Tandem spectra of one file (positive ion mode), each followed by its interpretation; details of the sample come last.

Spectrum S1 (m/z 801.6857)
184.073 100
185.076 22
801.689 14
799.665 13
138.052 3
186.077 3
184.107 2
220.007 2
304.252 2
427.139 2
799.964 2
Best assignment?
sphingomyelin; SM 41:1;O2; C46H93N2O6P; [M+H]+. Only the total of carbons and double bonds is known. RT = 5.2 min

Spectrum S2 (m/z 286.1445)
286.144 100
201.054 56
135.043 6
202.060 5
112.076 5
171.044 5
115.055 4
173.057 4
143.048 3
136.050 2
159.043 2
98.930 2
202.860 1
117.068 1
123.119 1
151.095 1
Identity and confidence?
C17H19NO3, seen as [M+H]+. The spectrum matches Piperine, O=C(C=CC=Cc1ccc2c(c1)OCO2)N1CCCCC1 (MSI level 2). Compound class: Alkaloids and derivatives. RT = 3.9 min

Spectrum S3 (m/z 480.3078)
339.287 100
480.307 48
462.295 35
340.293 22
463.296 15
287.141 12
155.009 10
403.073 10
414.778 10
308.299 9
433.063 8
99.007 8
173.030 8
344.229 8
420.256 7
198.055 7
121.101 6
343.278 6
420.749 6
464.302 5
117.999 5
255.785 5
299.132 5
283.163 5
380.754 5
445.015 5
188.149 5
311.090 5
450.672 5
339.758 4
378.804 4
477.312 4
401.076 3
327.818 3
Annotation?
Peaks explained: 462.295 C23H45NO6P+, 339.287 C21H39O3+, 155.009 C3H8O5P+. lysophosphatidylethanolamine; LPE 18:1; C23H46NO7P; [M+H]+. The chain is known only by its carbons and double bonds. RT = 4.4 min

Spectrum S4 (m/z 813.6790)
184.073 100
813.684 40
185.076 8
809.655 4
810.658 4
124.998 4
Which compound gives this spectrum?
Lipid: SM 42:2;O2 (C47H93N2O6P, [M+H]+). Only the total of carbons and double bonds is known. RT = 5.0 min

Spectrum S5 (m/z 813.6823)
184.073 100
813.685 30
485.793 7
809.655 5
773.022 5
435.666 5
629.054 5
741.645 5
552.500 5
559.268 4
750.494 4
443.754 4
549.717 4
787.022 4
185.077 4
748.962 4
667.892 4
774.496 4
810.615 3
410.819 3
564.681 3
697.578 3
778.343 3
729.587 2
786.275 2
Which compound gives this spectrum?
Lipid: SM 42:2;O2 (C47H93N2O6P, [M+H]+). RT = 4.5 min

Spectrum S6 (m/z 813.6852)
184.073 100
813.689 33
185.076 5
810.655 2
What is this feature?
Fragments are those of a sphingomyelin. Mass fits SM 42:2;O2, C47H93N2O6P, as [M+H]+. Only the total of carbons and double bonds is known. RT = 4.9 min

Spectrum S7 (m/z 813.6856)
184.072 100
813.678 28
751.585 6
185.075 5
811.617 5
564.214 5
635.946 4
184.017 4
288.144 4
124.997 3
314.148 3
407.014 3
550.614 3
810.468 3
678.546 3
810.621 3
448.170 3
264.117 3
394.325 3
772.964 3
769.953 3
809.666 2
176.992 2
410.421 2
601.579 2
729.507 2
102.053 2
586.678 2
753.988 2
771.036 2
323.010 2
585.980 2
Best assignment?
[M+H]+ of SM 42:2;O2, C47H93N2O6P (rule-based lipid annotation). RT = 4.6 min

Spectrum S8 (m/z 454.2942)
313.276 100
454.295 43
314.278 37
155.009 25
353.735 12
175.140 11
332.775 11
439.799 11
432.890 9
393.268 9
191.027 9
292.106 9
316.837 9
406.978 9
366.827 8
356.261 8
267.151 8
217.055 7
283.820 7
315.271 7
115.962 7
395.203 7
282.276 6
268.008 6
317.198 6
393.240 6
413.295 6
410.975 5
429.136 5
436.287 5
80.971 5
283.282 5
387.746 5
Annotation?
lysophosphatidylethanolamine; LPE 16:0; C21H44NO7P; [M+H]+. RT = 4.3 min

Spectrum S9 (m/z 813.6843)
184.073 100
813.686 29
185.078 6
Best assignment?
Lipid: SM 42:2;O2 (C47H93N2O6P, [M+H]+). RT = 4.9 min

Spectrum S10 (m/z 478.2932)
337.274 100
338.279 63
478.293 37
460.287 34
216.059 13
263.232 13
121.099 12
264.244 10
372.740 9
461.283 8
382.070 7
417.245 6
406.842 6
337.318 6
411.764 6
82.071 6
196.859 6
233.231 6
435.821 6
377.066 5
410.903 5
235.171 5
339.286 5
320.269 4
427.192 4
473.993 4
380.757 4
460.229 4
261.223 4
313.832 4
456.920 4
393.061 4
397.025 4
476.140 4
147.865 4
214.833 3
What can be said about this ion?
Main product ions: 338.279 C17H41NO3P+, 337.274 C21H37O3+, 121.099 C9H13+. Lipid: LPE 18:2 (C23H44NO7P, [M+H]+). Double-bond position and branching are not determined. RT = 4.2 min

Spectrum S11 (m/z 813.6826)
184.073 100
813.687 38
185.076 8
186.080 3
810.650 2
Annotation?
Fragments are those of a sphingomyelin. Mass fits SM 42:2;O2, C47H93N2O6P, as [M+H]+. RT = 5.0 min

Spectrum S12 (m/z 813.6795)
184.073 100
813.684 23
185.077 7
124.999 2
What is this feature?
[M+H]+ of SM 42:2;O2, C47H93N2O6P (rule-based lipid annotation). RT = 5.1 min

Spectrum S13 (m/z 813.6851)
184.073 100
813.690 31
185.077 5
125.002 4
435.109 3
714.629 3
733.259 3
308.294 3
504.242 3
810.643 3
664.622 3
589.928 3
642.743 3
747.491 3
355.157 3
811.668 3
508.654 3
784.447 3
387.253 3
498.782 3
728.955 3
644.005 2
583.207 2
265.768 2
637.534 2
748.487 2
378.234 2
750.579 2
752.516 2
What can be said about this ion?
sphingomyelin; SM 42:2;O2; C47H93N2O6P; [M+H]+. Only the total of carbons and double bonds is known. RT = 4.6 min

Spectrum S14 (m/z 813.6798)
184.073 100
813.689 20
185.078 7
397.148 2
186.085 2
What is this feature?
[M+H]+ of SM 42:2;O2, C47H93N2O6P (rule-based lipid annotation). RT = 4.8 min

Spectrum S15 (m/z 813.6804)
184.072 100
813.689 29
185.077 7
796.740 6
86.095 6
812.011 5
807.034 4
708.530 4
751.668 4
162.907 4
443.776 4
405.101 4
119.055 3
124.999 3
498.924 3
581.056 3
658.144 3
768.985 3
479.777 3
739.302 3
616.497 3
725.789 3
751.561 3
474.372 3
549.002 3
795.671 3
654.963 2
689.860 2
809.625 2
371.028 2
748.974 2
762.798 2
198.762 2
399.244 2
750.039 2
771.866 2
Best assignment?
sphingomyelin; SM 42:2;O2; C47H93N2O6P; [M+H]+. Sum composition; the individual chains are not resolved. RT = 4.6 min

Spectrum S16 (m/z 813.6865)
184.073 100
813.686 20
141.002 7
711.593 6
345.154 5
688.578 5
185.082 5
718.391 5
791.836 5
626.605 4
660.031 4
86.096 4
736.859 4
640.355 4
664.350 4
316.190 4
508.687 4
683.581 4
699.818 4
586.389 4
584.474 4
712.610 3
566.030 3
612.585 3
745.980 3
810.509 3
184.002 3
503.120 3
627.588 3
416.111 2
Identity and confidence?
SM 42:2;O2, C47H93N2O6P, [M+H]+; sphingomyelin by its class-specific fragments. Sum composition; the individual chains are not resolved. RT = 4.4 min

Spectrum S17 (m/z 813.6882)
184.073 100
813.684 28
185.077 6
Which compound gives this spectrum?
Fragments are those of a sphingomyelin. Mass fits SM 42:2;O2, C47H93N2O6P, as [M+H]+. RT = 5.1 min

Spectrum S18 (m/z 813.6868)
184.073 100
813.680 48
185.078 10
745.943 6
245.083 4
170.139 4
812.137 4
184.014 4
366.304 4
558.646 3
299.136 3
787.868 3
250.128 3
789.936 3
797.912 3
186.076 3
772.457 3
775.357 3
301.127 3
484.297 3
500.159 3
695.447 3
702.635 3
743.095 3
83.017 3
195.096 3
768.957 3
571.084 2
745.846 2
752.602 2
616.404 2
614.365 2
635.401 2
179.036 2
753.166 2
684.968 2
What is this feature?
Level 3: SM 42:2;O2 | C47H93N2O6P | [M+H]+. RT = 4.6 min

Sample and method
Organism: Homo sapiens
Acquired on: maXis
Study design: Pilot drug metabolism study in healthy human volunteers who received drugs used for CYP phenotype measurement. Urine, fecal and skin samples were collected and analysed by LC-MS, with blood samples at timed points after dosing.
Study: DrugMetabolism
